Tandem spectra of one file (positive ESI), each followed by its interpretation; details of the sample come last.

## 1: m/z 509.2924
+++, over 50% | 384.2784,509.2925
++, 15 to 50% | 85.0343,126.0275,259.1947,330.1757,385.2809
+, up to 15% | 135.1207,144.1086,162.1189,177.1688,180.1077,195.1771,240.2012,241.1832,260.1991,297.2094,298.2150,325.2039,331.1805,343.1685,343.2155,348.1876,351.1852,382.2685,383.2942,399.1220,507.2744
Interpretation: C23H45N2O8S+; most likely C23H44N2O8S as [M+H]+. No structure assigned. Estimated probability 0.94. Elutes at 4.3 min.
Peaks: 509.2925 = C23H45N2O8S+ precursor; 384.2784 = C21H38NO5+ (loss of C2H7NO3S); 383.2942 = C21H39N2O4+ (loss of C2H6O4S); 351.1852 = C16H31O6S+ (loss of C7H14N2O2); 348.1876 = C16H30NO5S+ (loss of C7H15NO3); 343.2155 = C18H31O6+ (loss of C5H14N2O2S); 330.1757 = C16H28NO4S+ (loss of C7H17NO4); 297.2094 = C17H29O4+; 195.1771 = C13H23O+; 180.1077 = C7H18NO2S+
Possible structures for C23H44N2O8S [M+H]+ (probability): C[N+](C)(C)CC(CC(=O)[O-])OC(=O)CCCCCCCCCCCCC(=O)NCCS(=O)(=O)O (in silico) 22%; something else 78%

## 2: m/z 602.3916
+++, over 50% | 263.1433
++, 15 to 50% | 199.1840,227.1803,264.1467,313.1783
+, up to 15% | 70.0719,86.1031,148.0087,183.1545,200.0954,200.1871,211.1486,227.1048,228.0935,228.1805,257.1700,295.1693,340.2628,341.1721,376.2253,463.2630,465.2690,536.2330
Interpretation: C32H52N5O6+; most likely C32H51N5O6 as [M+H]+. No structure assigned. Estimated probability 0.92. Elutes at 4.5 min.
Peaks: 376.2253 = C20H30N3O4+; 341.1721 = C16H25N2O6+; 313.1783 = C15H25N2O5+; 227.1803 = C17H23+
Possible structures for C32H51N5O6 [M+H]+ (probability): CCC(C)C(N)C(=O)NC(C(=O)NC(C(=O)N1CCCC1C(=O)NC(Cc1ccccc1)C(=O)O)C(C)CC)C(C)CC (in silico) 11%; something else 89%

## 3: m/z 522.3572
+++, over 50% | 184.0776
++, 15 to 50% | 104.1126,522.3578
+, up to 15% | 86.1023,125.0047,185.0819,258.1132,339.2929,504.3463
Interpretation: C26H52NO7P, seen as [M+H]+: LPC 18:1. Elutes at 6.8 min.
Peaks: 522.3578 = C26H53NO7P+ precursor; 504.3463 = C26H51NO6P+ (loss of H2O); 184.0776 = C12H10NO+

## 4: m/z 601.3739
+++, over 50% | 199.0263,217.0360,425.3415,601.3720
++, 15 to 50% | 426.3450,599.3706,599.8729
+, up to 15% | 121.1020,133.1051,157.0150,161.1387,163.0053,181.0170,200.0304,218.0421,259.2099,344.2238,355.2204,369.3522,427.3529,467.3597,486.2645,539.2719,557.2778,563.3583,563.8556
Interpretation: Composition C33H54NaO8+; not identified further. This ion alone may not settle the call. Estimated probability 0.97. Elutes at 6.8 min.
Peaks: 601.3720 = C33H54NaO8+ precursor; 425.3415 = C27H46NaO2+ (loss of C6H8O6); 217.0360 = C8H9O7+; 199.0263 = C8H7O6+

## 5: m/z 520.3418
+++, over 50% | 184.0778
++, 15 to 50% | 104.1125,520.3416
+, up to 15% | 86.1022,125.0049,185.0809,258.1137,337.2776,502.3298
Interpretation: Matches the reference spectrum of LPC 18:2: C26H50NO7P, ion [M+H]+. Elutes at 6.4 min.
Peaks: 520.3416 = C26H51NO7P+ precursor; 502.3298 = C26H49NO6P+ (loss of H2O); 184.0778 = C12H10NO+

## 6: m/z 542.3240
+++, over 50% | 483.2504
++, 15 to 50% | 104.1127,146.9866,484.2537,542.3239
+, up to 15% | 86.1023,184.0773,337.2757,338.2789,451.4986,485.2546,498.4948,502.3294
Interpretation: C26H50NNaO7P+; most likely C26H50NO7P as [M+Na]+. No structure assigned. Estimated probability 0.98. Elutes at 6.4 min.
Peaks: 542.3239 = C26H50NNaO7P+ precursor; 483.2504 = C23H41NaO7P+ (loss of C3H9N); 184.0773 = C12H10NO+

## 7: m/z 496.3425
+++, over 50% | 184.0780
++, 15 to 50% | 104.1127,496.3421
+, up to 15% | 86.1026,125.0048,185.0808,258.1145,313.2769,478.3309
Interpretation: Composition C24H51NO7P+; not identified further. Estimated probability 0.99. Elutes at 6.6 min.
Peaks: 496.3421 = C24H51NO7P+ precursor; 313.2769 = C19H37O3+ (loss of C5H14NO4P); 184.0780 = C12H10NO+

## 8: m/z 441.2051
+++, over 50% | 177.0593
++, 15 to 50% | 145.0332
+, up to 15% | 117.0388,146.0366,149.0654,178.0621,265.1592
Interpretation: C24H28N2O6, seen as [M+H]+. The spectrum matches Diferuloyl putrescine, O(C)c1cc(C=CC(=O)NCCCCNC(=O)C=Cc2ccc(O)c(OC)c2)ccc1O (MSI level 2). Elutes at 4.3 min.
Peaks: 265.1592 = C19H21O+ (loss of C5H8N2O5)

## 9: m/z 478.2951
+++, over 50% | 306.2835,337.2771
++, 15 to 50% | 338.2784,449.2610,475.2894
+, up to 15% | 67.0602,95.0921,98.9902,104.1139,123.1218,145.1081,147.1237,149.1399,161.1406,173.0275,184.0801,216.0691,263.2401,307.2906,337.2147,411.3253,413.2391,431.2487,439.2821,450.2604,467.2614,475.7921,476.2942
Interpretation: Lipid: LPE 18:2 (C23H44NO7P, [M+H]+). The chain is known only by its carbons and double bonds. Elutes at 6.3 min.
Peaks: 450.2604 = C21H41NO7P+ (loss of C2H4); 439.2821 = C21H44O7P+ (loss of C2HN); 337.2771 = C21H37O3+ (loss of C2H8NO4P); 337.2147 = C16H34O5P+ (loss of C7H11NO2); 306.2835 = C20H36NO+ (loss of C3H9O6P); 263.2401 = C18H31O+

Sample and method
Sample origin: Mus musculus
Instrument: impact
Material: feces
Treatment: Trypanosoma cruzi infection (CL+Luc)
Health: Chagas disease (infected)
Time: day 14 post-infection
Extract: 50% methanol
Method: LC-MS C18 positive ESI, maXis Impact
Latitude and longitude as deposited: 32.84 N, 117.26 W
Infection phase: post
